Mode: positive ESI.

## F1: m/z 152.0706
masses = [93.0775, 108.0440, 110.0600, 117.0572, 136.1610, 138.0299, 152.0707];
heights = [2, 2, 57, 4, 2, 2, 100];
annotation = ["", "C6H6NO+", "C6H8NO+", "", "", "", "precursor"]
Assignment: Likely formula C8H9NO2 ([M+H]+, ion C8H10NO2+). Confidence 0.99. Retention 12.5 min.
Chance of each structure for C8H9NO2 [M+H]+: Acetaminophen, CC(=O)Nc1ccc(O)cc1 0.21; none of these 0.79

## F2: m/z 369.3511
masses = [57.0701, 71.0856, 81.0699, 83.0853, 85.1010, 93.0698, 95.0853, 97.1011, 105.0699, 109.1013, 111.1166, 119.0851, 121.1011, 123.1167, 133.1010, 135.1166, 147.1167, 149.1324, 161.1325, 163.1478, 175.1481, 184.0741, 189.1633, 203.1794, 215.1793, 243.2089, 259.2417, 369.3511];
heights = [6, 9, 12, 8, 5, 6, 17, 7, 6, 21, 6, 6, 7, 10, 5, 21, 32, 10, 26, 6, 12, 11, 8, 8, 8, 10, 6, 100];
annotation = ["C4H9+", "C5H11+", "C6H9+", "C6H11+", "C6H13+", "C7H9+", "C7H11+", "C7H13+", "C8H9+", "C8H13+", "C8H15+", "C9H11+", "C9H13+", "C9H15+", "C10H13+", "C10H15+", "C11H15+", "C11H17+", "C12H17+", "C12H19+", "C13H19+", "", "C14H21+", "C15H23+", "C16H23+", "", "C19H31+", "precursor"]
Assignment: Precursor ion composition C27H45+; no structure assigned. Retention 12.5 min.

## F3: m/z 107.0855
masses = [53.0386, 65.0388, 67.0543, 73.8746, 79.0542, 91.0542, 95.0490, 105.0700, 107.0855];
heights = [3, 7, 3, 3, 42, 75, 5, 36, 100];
annotation = ["C4H5+", "C5H5+", "C5H7+", "", "C6H7+", "C7H7+", "", "", "precursor"]
Assignment: Composition C8H11+; not identified further. Confidence 1.00. Retention 12.5 min.

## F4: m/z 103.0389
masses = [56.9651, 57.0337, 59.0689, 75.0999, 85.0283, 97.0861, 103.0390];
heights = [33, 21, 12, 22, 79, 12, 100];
annotation = ["", "C3H5O+", "", "", "C4H5O2+", "", "precursor"]
Assignment: Likely formula C4H6O3 ([M+H]+, ion C4H7O3+). Confidence 0.98. Retention 12.6 min.
Chance of each structure for C4H6O3 [M+H]+: Acetoacetic acid, CC(=O)CC(=O)O 0.18; Succinic acid semialdehyde, O=CCCC(=O)O 0.11; 2-Oxobutyric acid, CCC(=O)C(=O)O 0.05; none of these 0.66

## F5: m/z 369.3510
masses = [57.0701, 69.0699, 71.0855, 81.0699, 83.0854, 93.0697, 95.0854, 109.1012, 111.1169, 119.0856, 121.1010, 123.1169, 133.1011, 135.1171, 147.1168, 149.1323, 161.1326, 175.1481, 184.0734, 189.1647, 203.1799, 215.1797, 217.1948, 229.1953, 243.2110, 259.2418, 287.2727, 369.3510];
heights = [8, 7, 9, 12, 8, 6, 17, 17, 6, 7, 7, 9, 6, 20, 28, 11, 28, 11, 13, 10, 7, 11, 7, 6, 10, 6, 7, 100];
annotation = ["C4H9+", "C5H9+", "C5H11+", "C6H9+", "C6H11+", "C7H9+", "C7H11+", "C8H13+", "C8H15+", "C9H11+", "C9H13+", "C9H15+", "C10H13+", "C10H15+", "C11H15+", "C11H17+", "C12H17+", "C13H19+", "", "C14H21+", "C15H23+", "C16H23+", "C16H25+", "C17H25+", "C18H27+", "C19H31+", "C21H35+", "precursor"]
Assignment: Precursor ion composition C27H45+; no structure assigned. Retention 12.6 min.

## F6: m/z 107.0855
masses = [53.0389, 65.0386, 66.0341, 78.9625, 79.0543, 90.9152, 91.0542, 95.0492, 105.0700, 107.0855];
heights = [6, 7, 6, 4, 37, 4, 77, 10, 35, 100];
annotation = ["C4H5+", "C5H5+", "", "", "C6H7+", "", "C7H7+", "", "", "precursor"]
Assignment: Composition C8H11+; not identified further. Possibly formed in the source. Confidence 1.00. Retention 12.7 min.

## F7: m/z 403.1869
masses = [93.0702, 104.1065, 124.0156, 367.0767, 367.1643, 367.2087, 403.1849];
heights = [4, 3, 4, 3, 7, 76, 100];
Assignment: Unknown. Retention 12.7 min.

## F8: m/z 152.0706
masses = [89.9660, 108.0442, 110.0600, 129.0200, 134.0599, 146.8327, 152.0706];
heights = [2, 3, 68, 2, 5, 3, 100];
annotation = ["", "C6H6NO+", "C6H8NO+", "", "C8H8NO+", "", "precursor"]
Assignment: Composition C8H10NO2+; not identified further. Confidence 1.00. Retention 12.7 min.

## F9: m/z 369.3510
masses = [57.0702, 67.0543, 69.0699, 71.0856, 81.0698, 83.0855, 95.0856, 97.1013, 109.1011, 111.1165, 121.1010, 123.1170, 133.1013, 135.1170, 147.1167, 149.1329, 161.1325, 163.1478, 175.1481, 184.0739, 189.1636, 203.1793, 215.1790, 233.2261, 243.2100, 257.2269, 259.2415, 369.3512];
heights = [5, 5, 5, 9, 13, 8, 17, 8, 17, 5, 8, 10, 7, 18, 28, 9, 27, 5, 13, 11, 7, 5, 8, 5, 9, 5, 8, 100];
annotation = ["C4H9+", "C5H7+", "C5H9+", "C5H11+", "C6H9+", "C6H11+", "C7H11+", "C7H13+", "C8H13+", "C8H15+", "C9H13+", "C9H15+", "C10H13+", "C10H15+", "C11H15+", "C11H17+", "C12H17+", "C12H19+", "C13H19+", "", "C14H21+", "C15H23+", "C16H23+", "C17H29+", "C18H27+", "C19H29+", "C19H31+", "precursor"]
Assignment: Level 4: C27H45+. Retention 12.7 min.

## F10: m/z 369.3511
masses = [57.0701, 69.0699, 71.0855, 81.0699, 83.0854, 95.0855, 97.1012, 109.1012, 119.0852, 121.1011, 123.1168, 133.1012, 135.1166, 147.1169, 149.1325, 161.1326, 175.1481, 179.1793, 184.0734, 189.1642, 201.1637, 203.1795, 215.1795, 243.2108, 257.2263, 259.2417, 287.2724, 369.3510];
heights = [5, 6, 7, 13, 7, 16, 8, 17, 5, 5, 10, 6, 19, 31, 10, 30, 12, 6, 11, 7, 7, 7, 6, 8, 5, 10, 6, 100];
annotation = ["C4H9+", "C5H9+", "C5H11+", "C6H9+", "C6H11+", "C7H11+", "C7H13+", "C8H13+", "C9H11+", "C9H13+", "C9H15+", "C10H13+", "C10H15+", "C11H15+", "C11H17+", "C12H17+", "C13H19+", "C13H23+", "", "C14H21+", "C15H21+", "C15H23+", "C16H23+", "C18H27+", "C19H29+", "C19H31+", "C21H35+", "precursor"]
Assignment: Level 4: C27H45+. Retention 12.8 min.

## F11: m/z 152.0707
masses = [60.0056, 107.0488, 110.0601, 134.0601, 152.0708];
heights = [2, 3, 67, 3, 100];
annotation = ["", "C7H7O+", "C6H8NO+", "C8H8NO+", "precursor"]
Assignment: Likely formula C8H9NO2 ([M+H]+, ion C8H10NO2+). Confidence 0.90. Retention 12.8 min.
Chance of each structure for C8H9NO2 [M+H]+: Acetaminophen, CC(=O)Nc1ccc(O)cc1 0.27; 1-(5-amino-2-hydroxyphenyl)ethanone, CC(=O)c1cc(N)ccc1O 0.04; none of these 0.69

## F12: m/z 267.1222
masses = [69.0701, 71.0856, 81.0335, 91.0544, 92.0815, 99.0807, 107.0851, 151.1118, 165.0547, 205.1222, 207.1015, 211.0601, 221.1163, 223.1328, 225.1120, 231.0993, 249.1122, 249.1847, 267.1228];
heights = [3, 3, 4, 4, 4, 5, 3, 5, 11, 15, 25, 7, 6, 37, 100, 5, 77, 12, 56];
annotation = ["", "", "C5H5O+", "", "", "C6H11O+", "", "C10H15O+", "C9H9O3+", "C13H17O2+", "C12H15O3+", "C10H11O5+", "C13H17O3+", "C13H19O3+", "C12H17O4+", "", "C14H17O4+", "", "precursor"]
Assignment: Composition C14H19O5+; not identified further. Confidence 1.00. Retention 12.8 min.

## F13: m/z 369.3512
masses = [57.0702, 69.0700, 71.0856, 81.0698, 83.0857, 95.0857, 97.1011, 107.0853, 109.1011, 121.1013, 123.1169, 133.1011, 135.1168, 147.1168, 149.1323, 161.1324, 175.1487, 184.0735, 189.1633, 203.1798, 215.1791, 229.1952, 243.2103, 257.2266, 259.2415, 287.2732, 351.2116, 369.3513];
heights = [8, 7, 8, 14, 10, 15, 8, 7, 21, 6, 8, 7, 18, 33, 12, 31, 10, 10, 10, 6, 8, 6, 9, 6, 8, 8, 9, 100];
annotation = ["C4H9+", "C5H9+", "C5H11+", "C6H9+", "C6H11+", "C7H11+", "C7H13+", "C8H11+", "C8H13+", "C9H13+", "C9H15+", "C10H13+", "C10H15+", "C11H15+", "C11H17+", "C12H17+", "C13H19+", "", "C14H21+", "C15H23+", "C16H23+", "C17H25+", "C18H27+", "C19H29+", "C19H31+", "C21H35+", "", "precursor"]
Assignment: Composition C27H45+; not identified further. Confidence 1.00. Retention 12.9 min.

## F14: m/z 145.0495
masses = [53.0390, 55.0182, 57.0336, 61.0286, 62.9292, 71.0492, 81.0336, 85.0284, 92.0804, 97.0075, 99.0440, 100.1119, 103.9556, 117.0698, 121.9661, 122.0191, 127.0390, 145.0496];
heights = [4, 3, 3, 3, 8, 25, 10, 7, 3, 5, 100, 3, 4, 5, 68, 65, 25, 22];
annotation = ["", "", "", "", "", "C4H7O+", "C5H5O+", "C4H5O2+", "", "", "C5H7O2+", "", "", "", "", "", "C6H7O3+", "precursor"]
Assignment: Composition C6H9O4+; not identified further. Confidence 0.99. Retention 12.9 min.

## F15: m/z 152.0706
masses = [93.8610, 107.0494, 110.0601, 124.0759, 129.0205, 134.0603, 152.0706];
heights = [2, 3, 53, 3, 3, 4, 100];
annotation = ["", "C7H7O+", "C6H8NO+", "C7H10NO+", "", "C8H8NO+", "precursor"]
Assignment: Composition C8H10NO2+; not identified further. Confidence 1.00. Retention 13.0 min.

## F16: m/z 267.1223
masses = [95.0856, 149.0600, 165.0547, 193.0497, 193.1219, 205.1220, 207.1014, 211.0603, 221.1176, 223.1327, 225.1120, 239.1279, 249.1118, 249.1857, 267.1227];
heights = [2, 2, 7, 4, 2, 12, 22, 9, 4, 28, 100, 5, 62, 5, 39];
annotation = ["", "", "C9H9O3+", "", "", "C13H17O2+", "C12H15O3+", "C10H11O5+", "C13H17O3+", "C13H19O3+", "C12H17O4+", "C13H19O4+", "C14H17O4+", "", "precursor"]
Assignment: Composition C14H19O5+; not identified further. Confidence 1.00. Retention 13.0 min.

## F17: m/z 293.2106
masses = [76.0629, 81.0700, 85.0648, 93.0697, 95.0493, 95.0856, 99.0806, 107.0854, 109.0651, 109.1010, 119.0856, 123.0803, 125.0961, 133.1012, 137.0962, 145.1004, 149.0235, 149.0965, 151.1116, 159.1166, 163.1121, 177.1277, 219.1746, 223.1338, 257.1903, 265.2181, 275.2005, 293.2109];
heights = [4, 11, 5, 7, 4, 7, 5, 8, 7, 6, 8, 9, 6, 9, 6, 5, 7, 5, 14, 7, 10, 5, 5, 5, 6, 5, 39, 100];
annotation = ["", "C6H9+", "C5H9O+", "C7H9+", "C6H7O+", "C7H11+", "C6H11O+", "C8H11+", "C7H9O+", "C8H13+", "C9H11+", "C8H11O+", "C8H13O+", "C10H13+", "C9H13O+", "C11H13+", "", "C10H13O+", "C10H15O+", "C12H15+", "C11H15O+", "C12H17O+", "C15H23O+", "C13H19O3+", "C18H25O+", "", "C18H27O2+", "precursor"]
Assignment: Composition C18H29O3+; not identified further. Confidence 1.00. Retention 13.0 min.

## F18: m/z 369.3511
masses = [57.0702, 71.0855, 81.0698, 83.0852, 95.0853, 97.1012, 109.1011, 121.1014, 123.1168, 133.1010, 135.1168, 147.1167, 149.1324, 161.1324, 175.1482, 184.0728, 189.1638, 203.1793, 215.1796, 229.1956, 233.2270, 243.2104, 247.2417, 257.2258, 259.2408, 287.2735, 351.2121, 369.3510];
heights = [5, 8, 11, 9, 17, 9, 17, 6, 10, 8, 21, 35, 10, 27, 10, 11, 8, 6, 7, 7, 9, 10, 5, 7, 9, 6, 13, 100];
annotation = ["C4H9+", "C5H11+", "C6H9+", "C6H11+", "C7H11+", "C7H13+", "C8H13+", "C9H13+", "C9H15+", "C10H13+", "C10H15+", "C11H15+", "C11H17+", "C12H17+", "C13H19+", "", "C14H21+", "C15H23+", "C16H23+", "C17H25+", "C17H29+", "C18H27+", "C18H31+", "C19H29+", "", "C21H35+", "", "precursor"]
Assignment: Formula only (level 4): ion C27H45+; adduct uncertain. Retention 13.0 min.

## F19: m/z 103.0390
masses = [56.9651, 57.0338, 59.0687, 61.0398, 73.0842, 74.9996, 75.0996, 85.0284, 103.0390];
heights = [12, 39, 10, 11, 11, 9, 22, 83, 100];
annotation = ["", "C3H5O+", "", "", "", "", "", "C4H5O2+", "precursor"]
Assignment: Likely formula C4H6O3 ([M+H]+, ion C4H7O3+). Confidence 0.96. Retention 13.0 min.
Chance of each structure for C4H6O3 [M+H]+: Acetoacetic acid, CC(=O)CC(=O)O 0.18; Succinic acid semialdehyde, O=CCCC(=O)O 0.11; 2-Oxobutyric acid, CCC(=O)C(=O)O 0.05; none of these 0.66

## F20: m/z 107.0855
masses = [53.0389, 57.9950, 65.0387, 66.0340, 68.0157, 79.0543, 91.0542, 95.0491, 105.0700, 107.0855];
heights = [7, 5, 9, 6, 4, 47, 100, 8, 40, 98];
annotation = ["C4H5+", "", "C5H5+", "", "", "C6H7+", "C7H7+", "", "", "precursor"]
Assignment: Composition C8H11+; not identified further. Confidence 1.00. Retention 13.0 min.

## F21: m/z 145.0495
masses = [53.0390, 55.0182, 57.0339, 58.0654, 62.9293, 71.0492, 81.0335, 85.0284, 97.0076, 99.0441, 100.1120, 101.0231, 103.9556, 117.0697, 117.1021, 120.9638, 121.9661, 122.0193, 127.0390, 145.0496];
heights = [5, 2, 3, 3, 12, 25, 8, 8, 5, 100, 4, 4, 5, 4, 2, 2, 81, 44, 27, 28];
annotation = ["C4H5+", "", "", "", "", "C4H7O+", "C5H5O+", "C4H5O2+", "", "C5H7O2+", "", "", "", "", "", "", "", "", "C6H7O3+", "precursor"]
Assignment: Composition C6H9O4+; not identified further. Confidence 0.99. Retention 13.0 min.

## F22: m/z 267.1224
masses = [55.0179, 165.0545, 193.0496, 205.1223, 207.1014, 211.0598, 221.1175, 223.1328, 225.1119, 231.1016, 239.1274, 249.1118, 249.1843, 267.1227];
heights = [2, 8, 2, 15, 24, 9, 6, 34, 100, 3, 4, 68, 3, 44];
annotation = ["", "C9H9O3+", "", "C13H17O2+", "C12H15O3+", "C10H11O5+", "C13H17O3+", "C13H19O3+", "C12H17O4+", "", "C13H19O4+", "C14H17O4+", "", "precursor"]
Assignment: Composition C14H19O5+; not identified further. Confidence 1.00. Retention 13.1 min.

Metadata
Species: Homo sapiens
Run details: material: serum (reference material SRM 909c); method: LC-MS/MS positive, data-dependent MS2 setting IE1
Project: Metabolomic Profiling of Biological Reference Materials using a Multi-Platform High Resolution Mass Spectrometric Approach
